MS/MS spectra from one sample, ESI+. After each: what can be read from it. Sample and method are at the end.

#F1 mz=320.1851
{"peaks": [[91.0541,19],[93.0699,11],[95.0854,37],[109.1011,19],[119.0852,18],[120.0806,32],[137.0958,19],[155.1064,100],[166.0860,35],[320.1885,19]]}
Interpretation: C18H26NO4+; most likely C18H25NO4 as [M+H]+. No structure assigned. (p = 0.94). Retention time: 5.1 min.
Peak formulas, by exact mass: m/z 320.1885 C18H26NO4+ precursor | m/z 166.0860 C9H12NO2+ | m/z 155.1064 C9H15O2+ | m/z 137.0958 C9H13O+ | m/z 120.0806 C8H10N+ | m/z 119.0852 C9H11+ | m/z 109.1011 C8H13+ | m/z 95.0854 C7H11+ | m/z 93.0699 C7H9+ | m/z 91.0541 C7H7+

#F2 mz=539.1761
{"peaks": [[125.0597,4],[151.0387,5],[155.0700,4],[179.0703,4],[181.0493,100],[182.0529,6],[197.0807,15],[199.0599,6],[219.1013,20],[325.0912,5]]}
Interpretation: C25H31O13+; most likely C25H30O13 as [M+H]+. No structure assigned. (p = 0.99). Retention time: 3.3 min.
Peak formulas, by exact mass: m/z 325.0912 C15H17O8+ | m/z 219.1013 C13H15O3+ | m/z 199.0599 C9H11O5+ | m/z 197.0807 C10H13O4+ | m/z 181.0493 C9H9O4+ | m/z 179.0703 C10H11O3+ | m/z 151.0387 C8H7O3+ | m/z 125.0597 C7H9O2+
Possible structures for C25H30O13 [M+H]+ (probability): COc1cc(C(=O)CCO)ccc1OC1OC(COC(=O)c2cc(OC)c(O)c(OC)c2)C(O)C(O)C1O (in silico): 9% | COc1cc(C(=O)CCOC2OC(COC(=O)c3cc(OC)c(O)c(OC)c3)C(O)C(O)C2O)ccc1O (in silico): 3% | none of these: 88%

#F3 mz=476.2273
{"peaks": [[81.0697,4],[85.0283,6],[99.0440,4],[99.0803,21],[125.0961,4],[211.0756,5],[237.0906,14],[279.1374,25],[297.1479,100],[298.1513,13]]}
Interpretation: C25H34NO8+; most likely C25H30O8 as [M+NH4]+. No structure assigned. (p = 0.99). Retention time: 4.2 min.
Peak formulas, by exact mass: m/z 297.1479 C19H21O3+ | m/z 279.1374 C19H19O2+ | m/z 237.0906 C16H13O2+ | m/z 211.0756 C14H11O2+ | m/z 99.0803 C6H11O+ | m/z 99.0440 C5H7O2+ | m/z 85.0283 C4H5O2+
Possible structures for C25H30O8 [M+NH4]+ (probability): O=C1CCCCc2ccc(O)c(c2)-c2cc(ccc2OC2OC(CO)C(O)C(O)C2O)CC1: 14% | O=C1CCCCc2ccc(OC3OC(CO)C(O)C(O)C3O)c(c2)Oc2ccc(cc2)CC1: 11% | none of these: 75%

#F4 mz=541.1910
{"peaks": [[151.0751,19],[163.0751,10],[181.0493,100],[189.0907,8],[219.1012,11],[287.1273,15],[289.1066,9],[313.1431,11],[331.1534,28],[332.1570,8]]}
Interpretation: C25H33O13+; most likely C25H32O13 as [M+H]+. No structure assigned. This ion alone may not settle the call. (p = 0.92). Retention time: 3.2 min.
Peak formulas, by exact mass: m/z 331.1534 C19H23O5+ | m/z 313.1431 C19H21O4+ | m/z 289.1066 C16H17O5+ | m/z 287.1273 C17H19O4+ | m/z 219.1012 C13H15O3+ | m/z 189.0907 C12H13O2+ | m/z 181.0493 C9H9O4+ | m/z 163.0751 C10H11O2+ | m/z 151.0751 C9H11O2+

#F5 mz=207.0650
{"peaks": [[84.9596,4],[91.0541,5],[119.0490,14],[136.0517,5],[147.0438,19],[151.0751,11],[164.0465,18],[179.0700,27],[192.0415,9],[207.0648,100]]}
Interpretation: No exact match. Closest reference: 3,4-Dimethoxycinnamic acid, COc1ccc(C=CC(=O)O)cc1OC ([M+H-H2O]+ 191.0703), shifted by +15.9949 (+O). Ion formula C11H11O4+. The formula is firmer than the structure. Retention time: 4.6 min.
Peak formulas, by exact mass: m/z 207.0648 C11H11O4+ precursor | m/z 192.0415 C10H8O4+• | m/z 179.0700 C10H11O3+ (CO lost) | m/z 164.0465 C9H8O3+• | m/z 151.0751 C9H11O2+ (C2O2 lost) | m/z 147.0438 C9H7O2+ (C2H4O2 lost) | m/z 136.0517 C8H8O2+• | m/z 119.0490 C8H7O+ (C3H4O3 lost) | m/z 91.0541 C7H7+

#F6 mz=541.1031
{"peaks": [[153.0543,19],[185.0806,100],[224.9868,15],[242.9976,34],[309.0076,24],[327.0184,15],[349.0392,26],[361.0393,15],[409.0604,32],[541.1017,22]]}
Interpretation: Precursor ion composition C19H25O18+; no structure assigned. Retention time: 2.3 min.
Peak formulas, by exact mass: m/z 541.1017 C19H25O18+ precursor | m/z 409.0604 C14H17O14+ | m/z 361.0393 C13H13O12+ | m/z 349.0392 C12H13O12+ | m/z 327.0184 C9H11O13+ | m/z 309.0076 C9H9O12+ | m/z 242.9976 C5H7O11+ | m/z 224.9868 C5H5O10+ | m/z 185.0806 C9H13O4+ | m/z 153.0543 C8H9O3+

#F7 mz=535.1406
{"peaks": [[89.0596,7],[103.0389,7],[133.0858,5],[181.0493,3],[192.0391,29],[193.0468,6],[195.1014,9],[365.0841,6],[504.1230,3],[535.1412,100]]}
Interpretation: C23H28NaO13+; most likely C23H28O13 as [M+Na]+. No structure assigned. Class: Tannins. (p = 0.96). Retention time: 3.1 min.
Peak formulas, by exact mass: m/z 535.1412 C23H28NaO13+ precursor | m/z 504.1230 C22H25NaO12+• | m/z 365.0841 C15H18NaO9+ | m/z 195.1014 C11H15O3+ | m/z 193.0468 C8H10NaO4+ | m/z 192.0391 C8H9NaO4+• | m/z 181.0493 C9H9O4+ | m/z 133.0858 C6H13O3+ | m/z 103.0389 C4H7O3+ | m/z 89.0596 C4H9O2+
Possible structures for C23H28O13 [M+Na]+ (probability): COc1cc(OC2OC(COC(=O)c3cc(OC)c(O)c(OC)c3)C(O)C(O)C2O)cc(OC)c1O (in silico): 15% | COc1cc(C(=O)OCC2OC(Oc3c(OC)cc(O)cc3OC)C(O)C(O)C2O)cc(OC)c1O: 13% | COc1cc(C(=O)OCC2OC(Oc3cc(O)c(OC)c(OC)c3)C(O)C(O)C2O)cc(OC)c1O: 9% | none of these: 63%

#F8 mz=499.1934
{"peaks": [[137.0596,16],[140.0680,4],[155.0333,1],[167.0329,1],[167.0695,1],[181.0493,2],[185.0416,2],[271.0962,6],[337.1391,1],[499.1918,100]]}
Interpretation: C25H32NaO9+; most likely C25H32O9 as [M+Na]+. No structure assigned. (p = 0.96). Retention time: 2.9 min.
Peak formulas, by exact mass: m/z 499.1918 C25H32NaO9+ precursor | m/z 271.0962 C16H15O4+ | m/z 185.0416 C6H10NaO5+ | m/z 181.0493 C9H9O4+ | m/z 167.0695 C9H11O3+ | m/z 167.0329 C8H7O4+ | m/z 137.0596 C8H9O2+

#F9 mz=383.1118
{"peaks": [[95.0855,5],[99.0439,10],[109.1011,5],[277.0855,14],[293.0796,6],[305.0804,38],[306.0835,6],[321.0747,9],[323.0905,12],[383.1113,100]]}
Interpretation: Ion formula C21H19O7+; adduct and structure open. (p = 1.00). Retention time: 4.7 min.
Peak formulas, by exact mass: m/z 383.1113 C21H19O7+ precursor | m/z 323.0905 C19H15O5+ (C2H4O2 lost) | m/z 321.0747 C19H13O5+ (C2H6O2 lost) | m/z 305.0804 C19H13O4+ (C2H6O3 lost) | m/z 293.0796 C18H13O4+ (C3H6O3 lost) | m/z 277.0855 C18H13O3+ | m/z 99.0439 C5H7O2+ | m/z 95.0855 C7H11+

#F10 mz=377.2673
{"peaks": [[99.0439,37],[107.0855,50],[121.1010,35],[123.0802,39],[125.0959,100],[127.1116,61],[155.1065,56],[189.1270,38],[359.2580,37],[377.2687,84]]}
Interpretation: The ion is best explained as C23H37O4+. Retention time: 5.1 min.
Peak formulas, by exact mass: m/z 377.2687 C23H37O4+ precursor | m/z 359.2580 C23H35O3+ (H2O lost) | m/z 189.1270 C13H17O+ | m/z 155.1065 C9H15O2+ | m/z 127.1116 C8H15O+ | m/z 125.0959 C8H13O+ | m/z 123.0802 C8H11O+ | m/z 121.1010 C9H13+ | m/z 107.0855 C8H11+ | m/z 99.0439 C5H7O2+

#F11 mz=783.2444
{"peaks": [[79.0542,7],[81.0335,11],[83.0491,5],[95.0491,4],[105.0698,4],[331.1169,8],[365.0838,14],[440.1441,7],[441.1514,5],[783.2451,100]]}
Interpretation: C37H44NaO17+; most likely C37H44O17 as [M+Na]+. No structure assigned. (p = 0.91). Retention time: 4.0 min.
Peak formulas, by exact mass: m/z 783.2451 C37H44NaO17+ precursor | m/z 441.1514 C22H26NaO8+ | m/z 440.1441 C22H25NaO8+• | m/z 365.0838 C15H18NaO9+ | m/z 331.1169 C18H19O6+ | m/z 105.0698 C8H9+ | m/z 95.0491 C6H7O+ | m/z 83.0491 C5H7O+ | m/z 81.0335 C5H5O+ | m/z 79.0542 C6H7+
Possible structures for C37H44O17 [M+Na]+ (probability): COc1cc(C(=O)OCC2OC(Oc3c(OC)cc(C4OCC5C(c6cc(OC)c(O)c(OC)c6)OCC45)cc3OC)C(O)C(O)C2O)cc(OC)c1O (in silico): 18% | none of these: 82%

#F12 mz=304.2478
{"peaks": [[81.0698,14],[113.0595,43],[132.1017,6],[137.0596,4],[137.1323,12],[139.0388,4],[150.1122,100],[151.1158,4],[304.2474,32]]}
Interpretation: Tentative composition C16H34NO4+. This ion alone may not settle the call. (p = 0.72). Retention time: 2.8 min.
Peak formulas, by exact mass: m/z 304.2474 C16H34NO4+ precursor | m/z 150.1122 C6H16NO3+ | m/z 137.1323 C10H17+ | m/z 132.1017 C6H14NO2+ | m/z 113.0595 C6H9O2+ | m/z 81.0698 C6H9+

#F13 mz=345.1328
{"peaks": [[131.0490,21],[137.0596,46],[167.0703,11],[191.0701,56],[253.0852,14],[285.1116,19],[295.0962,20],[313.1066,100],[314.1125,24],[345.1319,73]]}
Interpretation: Ion formula C19H21O6+; adduct and structure open. (p = 0.99). Retention time: 4.7 min.
Peak formulas, by exact mass: m/z 345.1319 C19H21O6+ precursor | m/z 313.1066 C18H17O5+ (CH4O lost) | m/z 295.0962 C18H15O4+ (CH6O2 lost) | m/z 285.1116 C17H17O4+ (C2H4O2 lost) | m/z 253.0852 C16H13O3+ (C3H8O3 lost) | m/z 191.0701 C11H11O3+ | m/z 167.0703 C9H11O3+ | m/z 137.0596 C8H9O2+ | m/z 131.0490 C9H7O+

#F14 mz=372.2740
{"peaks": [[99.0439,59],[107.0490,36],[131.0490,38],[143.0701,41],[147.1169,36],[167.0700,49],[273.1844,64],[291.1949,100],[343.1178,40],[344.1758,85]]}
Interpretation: C20H38NO5+; most likely C20H34O5 as [M+NH4]+. No structure assigned. (p = 0.91). Retention time: 4.0 min.
Peak formulas, by exact mass: m/z 291.1949 C18H27O3+ (C2H11NO2 lost) | m/z 273.1844 C18H25O2+ (C2H13NO3 lost) | m/z 167.0700 C9H11O3+ | m/z 147.1169 C11H15+ | m/z 143.0701 C7H11O3+ | m/z 131.0490 C9H7O+ | m/z 107.0490 C7H7O+ | m/z 99.0439 C5H7O2+

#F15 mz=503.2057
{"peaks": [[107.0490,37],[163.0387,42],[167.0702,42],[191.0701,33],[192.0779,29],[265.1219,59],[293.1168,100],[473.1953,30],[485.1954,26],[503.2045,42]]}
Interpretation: Ion formula C30H31O7+; adduct and structure open. (p = 0.95). Retention time: 5.5 min.
Peak formulas, by exact mass: m/z 503.2045 C30H31O7+ precursor | m/z 485.1954 C30H29O6+ (H2O lost) | m/z 473.1953 C29H29O6+ (CH2O lost) | m/z 293.1168 C19H17O3+ | m/z 265.1219 C18H17O2+ | m/z 192.0779 C11H12O3+• | m/z 191.0701 C11H11O3+ | m/z 167.0702 C9H11O3+ | m/z 163.0387 C9H7O3+ | m/z 107.0490 C7H7O+

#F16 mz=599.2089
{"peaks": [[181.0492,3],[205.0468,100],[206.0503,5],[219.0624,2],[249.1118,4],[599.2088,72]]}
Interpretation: C29H36NaO12+; most likely C29H36O12 as [M+Na]+. No structure assigned. (p = 0.99). Retention time: 3.2 min.
Peak formulas, by exact mass: m/z 599.2088 C29H36NaO12+ precursor | m/z 249.1118 C14H17O4+ | m/z 205.0468 C9H10NaO4+

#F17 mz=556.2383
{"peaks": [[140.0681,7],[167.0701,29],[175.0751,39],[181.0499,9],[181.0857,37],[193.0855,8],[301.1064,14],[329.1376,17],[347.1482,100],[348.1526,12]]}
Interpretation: C26H38NO12+; most likely C26H34O12 as [M+NH4]+. No structure assigned. (p = 0.99). Retention time: 2.8 min.
Peak formulas, by exact mass: m/z 347.1482 C19H23O6+ | m/z 329.1376 C19H21O5+ | m/z 301.1064 C17H17O5+ | m/z 193.0855 C11H13O3+ | m/z 181.0857 C10H13O3+ | m/z 181.0499 C9H9O4+ | m/z 175.0751 C11H11O2+ | m/z 167.0701 C9H11O3+

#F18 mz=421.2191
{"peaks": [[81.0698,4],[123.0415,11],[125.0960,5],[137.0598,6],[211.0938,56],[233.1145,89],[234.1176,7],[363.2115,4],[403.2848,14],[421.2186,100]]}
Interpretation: C21H34NaO7+; most likely C21H34O7 as [M+Na]+. No structure assigned. (p = 0.96). Retention time: 5.1 min.
Peak formulas, by exact mass: m/z 421.2186 C21H34NaO7+ precursor | m/z 233.1145 C12H18NaO3+ | m/z 211.0938 C9H16NaO4+ | m/z 137.0598 C8H9O2+ | m/z 125.0960 C8H13O+ | m/z 123.0415 C5H8NaO2+ | m/z 81.0698 C6H9+

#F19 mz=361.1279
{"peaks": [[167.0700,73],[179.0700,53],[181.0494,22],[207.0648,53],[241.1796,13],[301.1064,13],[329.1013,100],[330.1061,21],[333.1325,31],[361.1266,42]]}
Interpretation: C19H21O7+; most likely C19H20O7 as [M+H]+. No structure assigned. (p = 0.75). Retention time: 4.2 min.
Peak formulas, by exact mass: m/z 361.1266 C19H21O7+ precursor | m/z 333.1325 C18H21O6+ (CO lost) | m/z 329.1013 C18H17O6+ (CH4O lost) | m/z 301.1064 C17H17O5+ (C2H4O2 lost) | m/z 207.0648 C11H11O4+ | m/z 181.0494 C9H9O4+ | m/z 179.0700 C10H11O3+ | m/z 167.0700 C9H11O3+

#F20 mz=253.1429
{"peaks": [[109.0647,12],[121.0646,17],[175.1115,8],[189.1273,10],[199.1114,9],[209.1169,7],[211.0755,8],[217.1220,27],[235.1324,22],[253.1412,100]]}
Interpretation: Unassigned. Retention time: 3.3 min.

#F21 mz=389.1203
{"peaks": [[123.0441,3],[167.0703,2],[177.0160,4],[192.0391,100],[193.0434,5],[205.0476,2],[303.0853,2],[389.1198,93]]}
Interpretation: C18H22NaO8+; most likely C18H22O8 as [M+Na]+. No structure assigned. (p = 0.97). Retention time: 3.1 min.
Peak formulas, by exact mass: m/z 389.1198 C18H22NaO8+ precursor | m/z 192.0391 C8H9NaO4+•
Possible structures for C18H22O8 [M+Na]+ (probability): COc1cc(C(O)C(CO)Oc2c(OC)cc(O)cc2OC)ccc1O: 15% | COc1cc(C(O)COc2c(OC)cc(O)cc2OC)cc(OC)c1O (in silico): 3% | none of these: 82%

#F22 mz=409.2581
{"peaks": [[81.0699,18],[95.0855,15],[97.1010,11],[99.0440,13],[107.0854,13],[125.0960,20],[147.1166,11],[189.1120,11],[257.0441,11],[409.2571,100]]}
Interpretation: Tentative composition C23H37O6+. This ion alone may not settle the call. (p = 0.74). Retention time: 5.3 min.
Peak formulas, by exact mass: m/z 409.2571 C23H37O6+ precursor | m/z 189.1120 C9H17O4+ | m/z 147.1166 C11H15+ | m/z 125.0960 C8H13O+ | m/z 107.0854 C8H11+ | m/z 99.0440 C5H7O2+ | m/z 97.1010 C7H13+ | m/z 95.0855 C7H11+ | m/z 81.0699 C6H9+

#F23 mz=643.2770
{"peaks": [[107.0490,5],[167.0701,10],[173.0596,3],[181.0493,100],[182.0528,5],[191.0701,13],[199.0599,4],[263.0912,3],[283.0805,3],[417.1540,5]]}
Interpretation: Unknown. Retention time: 4.6 min.

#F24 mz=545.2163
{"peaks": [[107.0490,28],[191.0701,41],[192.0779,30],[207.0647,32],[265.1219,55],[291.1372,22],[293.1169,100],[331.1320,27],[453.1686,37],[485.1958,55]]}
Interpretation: Ion formula C32H33O8+; adduct and structure open. (p = 0.95). Retention time: 6.1 min.
Peak formulas, by exact mass: m/z 485.1958 C30H29O6+ (C2H4O2 lost) | m/z 453.1686 C29H25O5+ (C3H8O3 lost) | m/z 331.1320 C22H19O3+ | m/z 293.1169 C19H17O3+ | m/z 291.1372 C20H19O2+ | m/z 265.1219 C18H17O2+ | m/z 207.0647 C11H11O4+ | m/z 192.0779 C11H12O3+• | m/z 191.0701 C11H11O3+ | m/z 107.0490 C7H7O+

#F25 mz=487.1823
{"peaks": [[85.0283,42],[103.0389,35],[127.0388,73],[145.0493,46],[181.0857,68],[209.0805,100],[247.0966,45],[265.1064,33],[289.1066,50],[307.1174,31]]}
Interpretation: Ion formula C22H31O12+; adduct and structure open. (p = 0.98). Retention time: 2.6 min.
Peak formulas, by exact mass: m/z 307.1174 C16H19O6+ | m/z 289.1066 C16H17O5+ | m/z 265.1064 C14H17O5+ | m/z 247.0966 C14H15O4+ | m/z 209.0805 C11H13O4+ | m/z 181.0857 C10H13O3+ | m/z 145.0493 C6H9O4+ | m/z 127.0388 C6H7O3+ | m/z 103.0389 C4H7O3+ | m/z 85.0283 C4H5O2+

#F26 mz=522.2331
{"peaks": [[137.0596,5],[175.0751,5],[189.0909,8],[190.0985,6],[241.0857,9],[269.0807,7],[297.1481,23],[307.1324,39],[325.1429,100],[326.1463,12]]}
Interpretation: C26H36NO10+; most likely C26H32O10 as [M+NH4]+. No structure assigned. (p = 0.96). Retention time: 3.0 min.
Peak formulas, by exact mass: m/z 325.1429 C20H21O4+ | m/z 297.1481 C19H21O3+ | m/z 269.0807 C16H13O4+ | m/z 241.0857 C15H13O3+ | m/z 189.0909 C12H13O2+ | m/z 175.0751 C11H11O2+ | m/z 137.0596 C8H9O2+

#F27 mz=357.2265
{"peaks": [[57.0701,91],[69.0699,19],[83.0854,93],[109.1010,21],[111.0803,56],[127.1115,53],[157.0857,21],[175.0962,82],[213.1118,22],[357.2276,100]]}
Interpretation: Tentative composition C19H33O6+. (p = 0.69). Retention time: 5.9 min.
Peak formulas, by exact mass: m/z 357.2276 C19H33O6+ precursor | m/z 213.1118 C11H17O4+ | m/z 175.0962 C8H15O4+ | m/z 157.0857 C8H13O3+ | m/z 127.1115 C8H15O+ | m/z 111.0803 C7H11O+ | m/z 109.1010 C8H13+ | m/z 83.0854 C6H11+ | m/z 69.0699 C5H9+ | m/z 57.0701 C4H9+

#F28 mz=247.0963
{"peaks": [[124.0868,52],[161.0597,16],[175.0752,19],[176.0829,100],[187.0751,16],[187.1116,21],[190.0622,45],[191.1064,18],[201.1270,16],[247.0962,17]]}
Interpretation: Ion formula C14H15O4+; adduct and structure open. (p = 0.99). Retention time: 3.9 min.
Peak formulas, by exact mass: m/z 247.0962 C14H15O4+ precursor | m/z 191.1064 C12H15O2+ (C2O2 lost) | m/z 190.0622 C11H10O3+• | m/z 187.0751 C12H11O2+ (C2H4O2 lost) | m/z 176.0829 C11H12O2+• | m/z 175.0752 C11H11O2+ (C3H4O2 lost) | m/z 161.0597 C10H9O2+ (C4H6O2 lost)

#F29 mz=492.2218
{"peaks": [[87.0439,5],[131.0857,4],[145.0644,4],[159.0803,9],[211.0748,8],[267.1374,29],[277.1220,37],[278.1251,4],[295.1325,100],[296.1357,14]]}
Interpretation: C25H34NO9+; most likely C25H30O9 as [M+NH4]+. No structure assigned. (p = 0.99). Retention time: 3.0 min.
Peak formulas, by exact mass: m/z 295.1325 C19H19O3+ | m/z 267.1374 C18H19O2+ | m/z 211.0748 C14H11O2+ | m/z 159.0803 C11H11O+ | m/z 87.0439 C4H7O2+

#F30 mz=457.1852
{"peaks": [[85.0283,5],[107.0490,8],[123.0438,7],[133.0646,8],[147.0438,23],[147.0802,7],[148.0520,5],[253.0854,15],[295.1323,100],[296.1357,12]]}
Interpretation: Ion formula C25H29O8+; adduct and structure open. (p = 0.93). Retention time: 3.7 min.
Peak formulas, by exact mass: m/z 295.1323 C19H19O3+ | m/z 253.0854 C16H13O3+ | m/z 147.0802 C10H11O+ | m/z 147.0438 C9H7O2+ | m/z 133.0646 C9H9O+ | m/z 123.0438 C7H7O2+ | m/z 107.0490 C7H7O+ | m/z 85.0283 C4H5O2+

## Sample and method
Source given for the study: built environment
Acquired on: Q Exactive
Run details: material: metal surface swab; method: C18 positive ESI Q Exactive Plus; setting: research building; surface location: water_fountain; extract: 50% ethanol
Study: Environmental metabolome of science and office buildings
